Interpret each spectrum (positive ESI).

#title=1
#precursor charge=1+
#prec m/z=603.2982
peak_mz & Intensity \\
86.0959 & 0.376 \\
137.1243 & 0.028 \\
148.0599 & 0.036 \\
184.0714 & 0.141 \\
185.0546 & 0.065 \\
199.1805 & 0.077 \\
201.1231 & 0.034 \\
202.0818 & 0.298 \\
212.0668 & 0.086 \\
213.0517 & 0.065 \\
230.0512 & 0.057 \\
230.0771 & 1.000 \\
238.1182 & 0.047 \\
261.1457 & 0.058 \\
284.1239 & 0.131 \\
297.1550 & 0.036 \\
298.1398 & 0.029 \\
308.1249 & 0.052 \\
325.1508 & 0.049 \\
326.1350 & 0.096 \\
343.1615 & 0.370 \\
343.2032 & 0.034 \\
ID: Ion C25H43N6O11+, likely [M+H]+ of C25H42N6O11; structure open. Observed at 7.3 min.
Peak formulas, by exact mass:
86.0959 C5H12N+
184.0714 C7H10N3O3+
185.0546 C7H9N2O4+
199.1805 C11H23N2O+
202.0818 C7H12N3O4+
213.0517 C9H5N6O+
230.0512 C6H8N5O5+
230.0771 C8H12N3O5+
238.1182 C11H16N3O3+
261.1457 C12H17N6O+
284.1239 C12H18N3O5+
343.1615 C16H25NO7+•

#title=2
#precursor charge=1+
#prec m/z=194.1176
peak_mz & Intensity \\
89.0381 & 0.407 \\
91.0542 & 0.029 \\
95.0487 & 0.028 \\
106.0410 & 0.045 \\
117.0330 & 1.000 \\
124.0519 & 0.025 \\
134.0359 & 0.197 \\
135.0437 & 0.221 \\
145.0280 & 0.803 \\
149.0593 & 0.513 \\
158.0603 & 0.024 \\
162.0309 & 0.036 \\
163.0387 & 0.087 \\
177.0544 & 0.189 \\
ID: Ion formula C11H16NO2+; adduct and structure open. Observed at 7.3 min.
Peak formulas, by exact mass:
89.0381 C7H5+
117.0330 C8H5O+ loss of C3H11NO
134.0359 C8H6O2+•
135.0437 C8H7O2+ loss of C3H9N
149.0593 C9H9O2+ loss of C2H7N

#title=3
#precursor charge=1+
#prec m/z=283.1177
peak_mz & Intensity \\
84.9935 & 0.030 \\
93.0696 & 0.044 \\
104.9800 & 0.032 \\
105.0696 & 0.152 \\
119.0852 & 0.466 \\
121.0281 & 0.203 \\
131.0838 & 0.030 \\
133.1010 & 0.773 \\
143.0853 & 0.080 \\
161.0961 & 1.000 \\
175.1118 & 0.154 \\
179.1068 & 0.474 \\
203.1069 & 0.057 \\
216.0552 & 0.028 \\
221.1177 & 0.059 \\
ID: Ion formula C14H19O6+; adduct and structure open. Observed at 7.4 min.
Peak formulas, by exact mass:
93.0696 C7H9+
105.0696 C8H9+
119.0852 C9H11+
121.0281 C7H5O2+
133.1010 C10H13+
143.0853 C11H11+
161.0961 C11H13O+
175.1118 C12H15O+
179.1068 C11H15O2+
203.1069 C13H15O2+ loss of CH4O4

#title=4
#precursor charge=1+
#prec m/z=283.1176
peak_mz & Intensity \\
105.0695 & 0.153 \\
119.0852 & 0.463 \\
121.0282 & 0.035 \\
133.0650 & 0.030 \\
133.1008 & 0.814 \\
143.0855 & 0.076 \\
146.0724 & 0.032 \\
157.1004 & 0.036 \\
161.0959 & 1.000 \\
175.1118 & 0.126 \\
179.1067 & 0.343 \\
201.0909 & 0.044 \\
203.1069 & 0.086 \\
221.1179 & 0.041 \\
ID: Ion formula C14H19O6+; adduct and structure open. Observed at 7.4 min.
Peak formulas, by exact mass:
105.0695 C8H9+
119.0852 C9H11+
133.1008 C10H13+
143.0855 C11H11+
161.0959 C11H13O+
175.1118 C12H15O+
179.1067 C11H15O2+
201.0909 C13H13O2+ loss of CH6O4
203.1069 C13H15O2+ loss of CH4O4

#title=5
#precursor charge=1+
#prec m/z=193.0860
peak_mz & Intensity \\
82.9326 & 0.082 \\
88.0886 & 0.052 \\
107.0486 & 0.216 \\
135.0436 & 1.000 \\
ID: Ion formula C11H13O3+; adduct and structure open. Observed at 7.4 min.
Candidates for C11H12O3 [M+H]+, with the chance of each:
Piperonyl acetone, CC(=O)CCc1ccc2c(c1)OCO2 0.22
other 0.78
Peak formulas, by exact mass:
107.0486 C7H7O+ loss of C4H6O2
135.0436 C8H7O2+ loss of C3H6O

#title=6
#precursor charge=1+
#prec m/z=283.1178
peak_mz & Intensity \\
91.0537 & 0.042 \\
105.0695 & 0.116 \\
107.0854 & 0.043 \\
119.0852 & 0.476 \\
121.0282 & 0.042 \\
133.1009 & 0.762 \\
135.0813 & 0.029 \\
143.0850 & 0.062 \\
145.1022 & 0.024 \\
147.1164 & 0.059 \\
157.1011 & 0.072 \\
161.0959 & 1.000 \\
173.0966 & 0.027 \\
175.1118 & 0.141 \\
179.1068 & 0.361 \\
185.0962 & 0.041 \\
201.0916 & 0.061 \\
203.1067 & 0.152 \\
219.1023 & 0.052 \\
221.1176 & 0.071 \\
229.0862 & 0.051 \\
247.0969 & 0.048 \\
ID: Ion formula C14H19O6+; adduct and structure open. Observed at 7.5 min.
Peak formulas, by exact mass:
91.0537 C7H7+
105.0695 C8H9+
107.0854 C8H11+
119.0852 C9H11+
121.0282 C7H5O2+
133.1009 C10H13+
143.0850 C11H11+
147.1164 C11H15+
157.1011 C12H13+
161.0959 C11H13O+
175.1118 C12H15O+
179.1068 C11H15O2+
185.0962 C13H13O+ loss of CH6O5
203.1067 C13H15O2+ loss of CH4O4

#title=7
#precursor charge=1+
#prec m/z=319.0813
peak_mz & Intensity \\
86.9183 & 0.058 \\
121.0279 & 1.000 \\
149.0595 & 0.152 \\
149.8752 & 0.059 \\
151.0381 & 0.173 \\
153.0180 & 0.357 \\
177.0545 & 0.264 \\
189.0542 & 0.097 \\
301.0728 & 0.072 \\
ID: Ion C16H15O7+, likely [M+H]+ of C16H14O7; structure open. Observed at 7.6 min.
Peak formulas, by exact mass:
121.0279 C7H5O2+
149.0595 C9H9O2+
151.0381 C8H7O3+
153.0180 C7H5O4+
177.0545 C10H9O3+
189.0542 C11H9O3+

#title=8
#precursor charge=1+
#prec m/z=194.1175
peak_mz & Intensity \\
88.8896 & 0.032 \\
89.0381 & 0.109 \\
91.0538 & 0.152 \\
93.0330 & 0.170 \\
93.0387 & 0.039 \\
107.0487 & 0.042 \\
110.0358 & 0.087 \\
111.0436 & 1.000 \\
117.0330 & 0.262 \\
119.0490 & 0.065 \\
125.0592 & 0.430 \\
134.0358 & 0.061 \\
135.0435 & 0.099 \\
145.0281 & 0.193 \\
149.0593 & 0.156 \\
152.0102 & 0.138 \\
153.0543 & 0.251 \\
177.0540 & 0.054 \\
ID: Ion formula C11H16NO2+; adduct and structure open. Observed at 7.6 min.
Peak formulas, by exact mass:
89.0381 C7H5+
91.0538 C7H7+
93.0330 C6H5O+
107.0487 C7H7O+ loss of C4H9NO
111.0436 C6H7O2+ loss of C5H9N
117.0330 C8H5O+ loss of C3H11NO
119.0490 C8H7O+ loss of C3H9NO
125.0592 C7H9O2+ loss of C4H7N
135.0435 C8H7O2+ loss of C3H9N
149.0593 C9H9O2+ loss of C2H7N

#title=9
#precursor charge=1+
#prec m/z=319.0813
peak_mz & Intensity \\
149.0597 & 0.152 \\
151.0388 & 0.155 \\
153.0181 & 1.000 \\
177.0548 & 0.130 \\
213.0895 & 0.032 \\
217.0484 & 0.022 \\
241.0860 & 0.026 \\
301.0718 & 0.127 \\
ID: Ion C16H15O7+, likely [M+H]+ of C16H14O7; structure open. Observed at 7.6 min.
Peak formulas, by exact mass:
149.0597 C9H9O2+
151.0388 C8H7O3+
153.0181 C7H5O4+
177.0548 C10H9O3+

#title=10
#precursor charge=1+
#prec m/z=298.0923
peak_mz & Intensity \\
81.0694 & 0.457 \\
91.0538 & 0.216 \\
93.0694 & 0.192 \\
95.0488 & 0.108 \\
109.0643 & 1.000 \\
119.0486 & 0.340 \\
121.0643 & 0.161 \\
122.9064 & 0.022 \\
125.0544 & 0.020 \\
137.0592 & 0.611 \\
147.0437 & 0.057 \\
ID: Ion formula C13H16NO7+; adduct and structure open. Observed at 7.6 min.
Peak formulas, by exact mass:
81.0694 C6H9+
91.0538 C7H7+
93.0694 C7H9+
95.0488 C6H7O+
109.0643 C7H9O+
119.0486 C8H7O+
121.0643 C8H9O+
137.0592 C8H9O2+
147.0437 C9H7O2+

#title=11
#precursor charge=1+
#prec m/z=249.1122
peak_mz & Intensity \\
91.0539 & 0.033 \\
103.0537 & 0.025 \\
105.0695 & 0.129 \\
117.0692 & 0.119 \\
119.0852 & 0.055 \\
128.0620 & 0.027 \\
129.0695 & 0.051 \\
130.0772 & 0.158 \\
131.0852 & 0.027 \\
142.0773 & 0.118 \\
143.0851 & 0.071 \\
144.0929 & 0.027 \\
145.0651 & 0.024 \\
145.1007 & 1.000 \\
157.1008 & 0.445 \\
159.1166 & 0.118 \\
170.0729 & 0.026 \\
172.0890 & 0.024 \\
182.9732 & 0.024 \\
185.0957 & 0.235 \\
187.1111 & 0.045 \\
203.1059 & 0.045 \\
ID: Ion C14H17O4+, likely [M+H]+ of C14H16O4; structure open. Observed at 7.7 min.
Peak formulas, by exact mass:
105.0695 C8H9+
117.0692 C9H9+
119.0852 C9H11+
129.0695 C10H9+
130.0772 C10H10+•
142.0773 C11H10+•
143.0851 C11H11+
145.1007 C11H13+
157.1008 C12H13+ loss of C2H4O4
159.1166 C12H15+ loss of C2H2O4
185.0957 C13H13O+ loss of CH2O2 + H2O
187.1111 C13H15O+ loss of CH2O3
203.1059 C13H15O2+ loss of CH2O2

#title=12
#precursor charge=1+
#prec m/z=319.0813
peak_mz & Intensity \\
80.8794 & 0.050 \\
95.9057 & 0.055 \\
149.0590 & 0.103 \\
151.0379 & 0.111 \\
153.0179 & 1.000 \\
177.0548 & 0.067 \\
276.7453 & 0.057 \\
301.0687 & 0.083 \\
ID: Ion C16H15O7+, likely [M+H]+ of C16H14O7; structure open. Observed at 7.7 min.
Peak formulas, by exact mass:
149.0590 C9H9O2+
151.0379 C8H7O3+
153.0179 C7H5O4+
177.0548 C10H9O3+
301.0687 C16H13O6+ loss of H2O

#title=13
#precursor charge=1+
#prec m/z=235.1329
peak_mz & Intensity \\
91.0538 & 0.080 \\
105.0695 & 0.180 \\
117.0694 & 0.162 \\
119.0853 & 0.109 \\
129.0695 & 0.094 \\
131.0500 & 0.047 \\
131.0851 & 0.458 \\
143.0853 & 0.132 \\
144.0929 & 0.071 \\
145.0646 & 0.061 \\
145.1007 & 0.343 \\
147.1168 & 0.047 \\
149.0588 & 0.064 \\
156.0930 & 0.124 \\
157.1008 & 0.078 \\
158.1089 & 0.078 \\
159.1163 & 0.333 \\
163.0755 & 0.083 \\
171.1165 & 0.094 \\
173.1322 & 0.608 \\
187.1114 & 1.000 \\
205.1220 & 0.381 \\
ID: Ion C14H19O3+, likely [M+H]+ of C14H18O3; structure open. Observed at 7.7 min.
Candidates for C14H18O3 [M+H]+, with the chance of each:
Pterosin G, Cc1cc2c(c(C)c1CCO)C(=O)C(CO)C2 0.09
CC1=CC2CC(C)(C)C(O)C2C2=C1COC2=O 0.04
other 0.87
Peak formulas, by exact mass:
91.0538 C7H7+
105.0695 C8H9+
117.0694 C9H9+
119.0853 C9H11+
129.0695 C10H9+
131.0851 C10H11+
143.0853 C11H11+ loss of C3H8O3
145.0646 C10H9O+ loss of C4H10O2
145.1007 C11H13+ loss of C3H6O3
147.1168 C11H15+ loss of C3H4O3
149.0588 C9H9O2+ loss of C5H10O
156.0930 C12H12+•
157.1008 C12H13+ loss of C2H6O3
159.1163 C12H15+ loss of C2H4O3
163.0755 C10H11O2+ loss of C4H8O
171.1165 C13H15+ loss of CH2O2 + H2O
173.1322 C13H17+ loss of CH2O3
187.1114 C13H15O+ loss of CH4O2
205.1220 C13H17O2+ loss of CH2O

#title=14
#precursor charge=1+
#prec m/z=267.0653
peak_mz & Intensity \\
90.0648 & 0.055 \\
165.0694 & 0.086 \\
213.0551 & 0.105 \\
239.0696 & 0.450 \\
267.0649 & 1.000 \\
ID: Ion formula C16H11O4+; adduct and structure open. Observed at 7.7 min.
Peak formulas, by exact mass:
165.0694 C13H9+
239.0696 C15H11O3+ loss of CO
267.0649 C16H11O4+ precursor

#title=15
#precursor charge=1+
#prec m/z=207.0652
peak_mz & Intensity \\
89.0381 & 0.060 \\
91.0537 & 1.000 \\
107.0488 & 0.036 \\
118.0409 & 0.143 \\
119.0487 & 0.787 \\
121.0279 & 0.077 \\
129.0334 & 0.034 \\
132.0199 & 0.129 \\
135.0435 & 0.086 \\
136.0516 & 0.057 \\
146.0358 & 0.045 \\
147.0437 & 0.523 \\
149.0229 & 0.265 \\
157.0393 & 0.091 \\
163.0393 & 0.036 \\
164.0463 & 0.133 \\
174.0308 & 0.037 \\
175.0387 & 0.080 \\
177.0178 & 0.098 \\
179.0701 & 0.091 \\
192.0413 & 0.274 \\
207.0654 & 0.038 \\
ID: Ion formula C11H11O4+; adduct and structure open. Observed at 7.7 min.
Peak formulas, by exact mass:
89.0381 C7H5+
91.0537 C7H7+
118.0409 C8H6O+•
119.0487 C8H7O+ loss of C3H4O3
121.0279 C7H5O2+ loss of C4H6O2
135.0435 C8H7O2+ loss of C3H4O2
147.0437 C9H7O2+ loss of C2H4O2
149.0229 C8H5O3+ loss of C3H6O
164.0463 C9H8O3+•
175.0387 C10H7O3+ loss of CH4O
177.0178 C9H5O4+ loss of C2H6
179.0701 C10H11O3+ loss of CO
192.0413 C10H8O4+•
207.0654 C11H11O4+ precursor

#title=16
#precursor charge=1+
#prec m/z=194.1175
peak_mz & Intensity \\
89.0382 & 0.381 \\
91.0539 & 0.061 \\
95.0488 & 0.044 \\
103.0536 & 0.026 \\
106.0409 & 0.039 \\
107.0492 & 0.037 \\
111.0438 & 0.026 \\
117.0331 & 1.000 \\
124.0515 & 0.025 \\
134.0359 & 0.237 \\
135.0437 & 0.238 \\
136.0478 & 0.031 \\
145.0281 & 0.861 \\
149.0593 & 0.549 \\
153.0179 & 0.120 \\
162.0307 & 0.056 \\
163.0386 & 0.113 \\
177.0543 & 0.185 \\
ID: Ion formula C11H16NO2+; adduct and structure open. Observed at 7.8 min.
Peak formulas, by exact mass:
89.0382 C7H5+
91.0539 C7H7+
95.0488 C6H7O+ loss of C5H9NO
117.0331 C8H5O+ loss of C3H11NO
134.0359 C8H6O2+•
135.0437 C8H7O2+ loss of C3H9N
149.0593 C9H9O2+ loss of C2H7N

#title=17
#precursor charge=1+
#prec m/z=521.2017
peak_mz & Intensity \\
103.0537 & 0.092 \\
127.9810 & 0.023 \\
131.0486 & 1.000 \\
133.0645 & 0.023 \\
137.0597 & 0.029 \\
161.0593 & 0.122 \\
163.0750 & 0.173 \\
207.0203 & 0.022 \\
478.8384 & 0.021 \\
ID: Ion formula C26H33O11+; adduct and structure open. Observed at 7.8 min.
Peak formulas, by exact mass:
103.0537 C8H7+
131.0486 C9H7O+
161.0593 C10H9O2+
163.0750 C10H11O2+

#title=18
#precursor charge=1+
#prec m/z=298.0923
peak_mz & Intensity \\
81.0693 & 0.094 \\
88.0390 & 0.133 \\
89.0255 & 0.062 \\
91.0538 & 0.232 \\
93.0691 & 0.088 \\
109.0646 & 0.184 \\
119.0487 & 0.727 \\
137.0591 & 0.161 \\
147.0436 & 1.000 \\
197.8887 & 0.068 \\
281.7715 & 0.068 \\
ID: Ion C13H16NO7+, likely [M+H]+ of C13H15NO7; structure open. Observed at 7.8 min.
Candidates, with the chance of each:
2-(p-coumaroyl)malic acid, O=C(O)CC(OC(=O)C=Cc1ccc(O)cc1)C(=O)O as [M+NH4]+ 0.18
O=C(O)CC(NC(=O)C=CC1=CCC(O)(O)C=C1)C(=O)O as [M+H]+ (in silico) 0.03
other 0.79
Peak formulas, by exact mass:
81.0693 C6H9+
88.0390 C3H6NO2+
91.0538 C7H7+
93.0691 C7H9+
109.0646 C7H9O+
119.0487 C8H7O+
137.0591 C8H9O2+
147.0436 C9H7O2+

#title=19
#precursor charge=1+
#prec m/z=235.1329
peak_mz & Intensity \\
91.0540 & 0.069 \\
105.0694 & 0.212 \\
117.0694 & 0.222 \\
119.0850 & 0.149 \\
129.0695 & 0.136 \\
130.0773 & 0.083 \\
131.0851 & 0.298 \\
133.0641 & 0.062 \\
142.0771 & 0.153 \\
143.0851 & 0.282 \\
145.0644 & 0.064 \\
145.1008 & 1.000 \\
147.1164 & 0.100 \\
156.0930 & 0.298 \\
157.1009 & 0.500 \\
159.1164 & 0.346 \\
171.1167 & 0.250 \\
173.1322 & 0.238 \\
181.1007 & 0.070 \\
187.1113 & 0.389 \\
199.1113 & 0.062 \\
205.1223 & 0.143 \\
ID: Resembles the [M+H-H2O]+ spectrum of 10,12-dihydroxy-9-methyl-4,13-dimethylene-6-oxatricyclo[7.4.0.0<3,7>]tridecan- 5-one (C=C1C(=O)OC2CC3(C)C(O)CC(O)C(=C)C3CC12, m/z 247.1329); the precursor differs by -C. That gives C14H19O3+. The formula is firmer than the structure. Observed at 7.8 min.
Peak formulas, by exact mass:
91.0540 C7H7+
105.0694 C8H9+
117.0694 C9H9+
119.0850 C9H11+
129.0695 C10H9+
131.0851 C10H11+
133.0641 C9H9O+
142.0771 C11H10+•
143.0851 C11H11+ loss of C3H8O3
145.0644 C10H9O+ loss of C4H10O2
145.1008 C11H13+ loss of C3H6O3
147.1164 C11H15+ loss of C3H4O3
156.0930 C12H12+•
157.1009 C12H13+ loss of C2H6O3
159.1164 C12H15+ loss of C2H4O3
171.1167 C13H15+ loss of CH2O2 + H2O
173.1322 C13H17+ loss of CH2O3
187.1113 C13H15O+ loss of CH4O2
199.1113 C14H15O+ loss of 2 H2O
205.1223 C13H17O2+ loss of CH2O

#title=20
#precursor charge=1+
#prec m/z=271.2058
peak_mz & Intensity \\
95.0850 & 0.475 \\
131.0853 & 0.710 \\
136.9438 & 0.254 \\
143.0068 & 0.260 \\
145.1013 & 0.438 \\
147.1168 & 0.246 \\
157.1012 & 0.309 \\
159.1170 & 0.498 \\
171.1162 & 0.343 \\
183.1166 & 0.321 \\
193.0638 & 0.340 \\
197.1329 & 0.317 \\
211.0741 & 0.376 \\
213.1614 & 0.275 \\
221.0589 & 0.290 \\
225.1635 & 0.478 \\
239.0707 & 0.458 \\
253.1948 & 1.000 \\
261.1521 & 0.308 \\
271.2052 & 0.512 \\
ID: Ion formula C19H27O+; adduct and structure open. Observed at 7.8 min.
Candidates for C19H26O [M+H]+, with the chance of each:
CC1=CC2=CCC3C(CCC4(C)C(=O)CCC34)C2CC1 0.11
CC12CCC3C(=CC=C4CCCCC43C)C1CCC2=O 0.08
CC12CCC3C(C=CC45CC4CCC35C)C1CCC2=O 0.07
Androsta-3,5-dien-17-one, CC12CCC3C(CC=C4C=CCCC43C)C1CCC2=O 0.06
C=C1CCC2C(=CCC3C2CCC2(C)C(=O)CCC32)C1 0.06
other 0.62
Peak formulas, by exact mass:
95.0850 C7H11+
131.0853 C10H11+
145.1013 C11H13+
147.1168 C11H15+
157.1012 C12H13+
159.1170 C12H15+
171.1162 C13H15+
183.1166 C14H15+ loss of C5H12O
225.1635 C17H21+ loss of C2H6O
253.1948 C19H25+ loss of H2O
271.2052 C19H27O+ precursor

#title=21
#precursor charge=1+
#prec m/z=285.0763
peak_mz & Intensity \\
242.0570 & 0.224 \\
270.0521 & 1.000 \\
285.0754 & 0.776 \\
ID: Ion formula C16H13O5+; adduct and structure open. Observed at 7.8 min.
Candidates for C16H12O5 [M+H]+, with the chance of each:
biochanin A, COc1ccc(-c2coc3cc(O)cc(O)c3c2=O)cc1 0.30
Acacetin, COc1ccc(-c2cc(=O)c3c(O)cc(O)cc3o2)cc1 0.03
other 0.67
Peak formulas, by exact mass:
242.0570 C14H10O4+•
270.0521 C15H10O5+•
285.0754 C16H13O5+ precursor

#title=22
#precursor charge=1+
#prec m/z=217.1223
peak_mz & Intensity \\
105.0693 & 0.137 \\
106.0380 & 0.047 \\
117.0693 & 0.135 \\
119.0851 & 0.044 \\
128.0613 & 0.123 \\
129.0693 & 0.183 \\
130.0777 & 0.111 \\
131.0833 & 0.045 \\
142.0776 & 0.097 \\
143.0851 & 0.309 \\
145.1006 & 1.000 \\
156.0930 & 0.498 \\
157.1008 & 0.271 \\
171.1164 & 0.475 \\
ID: Ion formula C14H17O2+; adduct and structure open. Observed at 7.9 min.
Peak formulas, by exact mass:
105.0693 C8H9+
117.0693 C9H9+
119.0851 C9H11+ loss of C5H6O2
128.0613 C10H8+•
129.0693 C10H9+ loss of C4H8O2
130.0777 C10H10+•
143.0851 C11H11+ loss of C3H6O2
145.1006 C11H13+ loss of C3H4O2
156.0930 C12H12+•
157.1008 C12H13+ loss of C2H4O2
171.1164 C13H15+ loss of CH2O2

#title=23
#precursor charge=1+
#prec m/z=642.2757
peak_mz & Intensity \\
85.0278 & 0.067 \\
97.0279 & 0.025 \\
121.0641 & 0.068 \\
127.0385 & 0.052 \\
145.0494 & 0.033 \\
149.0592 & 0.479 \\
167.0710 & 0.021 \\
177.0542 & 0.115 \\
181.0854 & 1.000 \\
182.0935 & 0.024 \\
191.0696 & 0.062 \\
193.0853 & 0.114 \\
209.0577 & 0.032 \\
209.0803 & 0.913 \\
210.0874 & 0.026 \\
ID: Ion C30H44NO14+, likely [M+NH4]+ of C30H40O14; structure open. Observed at 8.0 min.
Peak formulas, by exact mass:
85.0278 C4H5O2+
121.0641 C8H9O+
127.0385 C6H7O3+
149.0592 C9H9O2+
177.0542 C10H9O3+
181.0854 C10H13O3+
191.0696 C11H11O3+
193.0853 C11H13O3+
209.0803 C11H13O4+

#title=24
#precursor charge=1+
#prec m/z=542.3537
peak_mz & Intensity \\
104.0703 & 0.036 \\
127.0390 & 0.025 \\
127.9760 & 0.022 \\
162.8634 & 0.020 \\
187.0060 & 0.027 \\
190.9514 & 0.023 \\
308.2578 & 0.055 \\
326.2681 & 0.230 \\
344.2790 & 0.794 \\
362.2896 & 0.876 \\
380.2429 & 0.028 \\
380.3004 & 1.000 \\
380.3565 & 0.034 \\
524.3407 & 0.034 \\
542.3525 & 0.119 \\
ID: Ion C25H52NO11+, likely [M+H]+ of C25H51NO11; structure open. Observed at 8.0 min.
Peak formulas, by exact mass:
344.2790 C19H38NO4+
362.2896 C19H40NO5+
380.3004 C19H42NO6+
542.3525 C25H52NO11+ precursor

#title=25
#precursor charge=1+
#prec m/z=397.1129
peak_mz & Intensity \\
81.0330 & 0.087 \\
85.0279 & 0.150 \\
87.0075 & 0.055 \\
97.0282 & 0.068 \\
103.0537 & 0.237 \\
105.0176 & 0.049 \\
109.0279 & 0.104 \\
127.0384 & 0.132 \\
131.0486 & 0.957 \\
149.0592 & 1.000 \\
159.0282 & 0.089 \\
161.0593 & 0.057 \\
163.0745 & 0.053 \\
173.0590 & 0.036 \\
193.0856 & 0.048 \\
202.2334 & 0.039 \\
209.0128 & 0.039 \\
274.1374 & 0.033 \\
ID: Ion C18H21O10+, likely [M+H]+ of C18H20O10; structure open. Observed at 8.0 min.
Candidates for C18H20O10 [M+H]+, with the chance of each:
O=C(O)CC(=O)OCC1OC(OC(=O)C=Cc2ccccc2)C(O)C(O)C1O (in silico) 0.17
other 0.83
Peak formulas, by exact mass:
81.0330 C5H5O+
85.0279 C4H5O2+
87.0075 C3H3O3+
97.0282 C5H5O2+
103.0537 C8H7+
105.0176 C3H5O4+
109.0279 C6H5O2+
127.0384 C6H7O3+
131.0486 C9H7O+
149.0592 C9H9O2+
159.0282 C6H7O5+
161.0593 C10H9O2+
163.0745 C10H11O2+
193.0856 C11H13O3+

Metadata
MS platform: Orbitrap Fusion
Study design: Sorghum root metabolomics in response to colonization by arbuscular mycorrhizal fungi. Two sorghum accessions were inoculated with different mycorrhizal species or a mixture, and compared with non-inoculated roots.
Run type: pooled QC
Method: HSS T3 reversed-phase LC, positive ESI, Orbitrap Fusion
Dataset: Sorghum Root Metabolomics
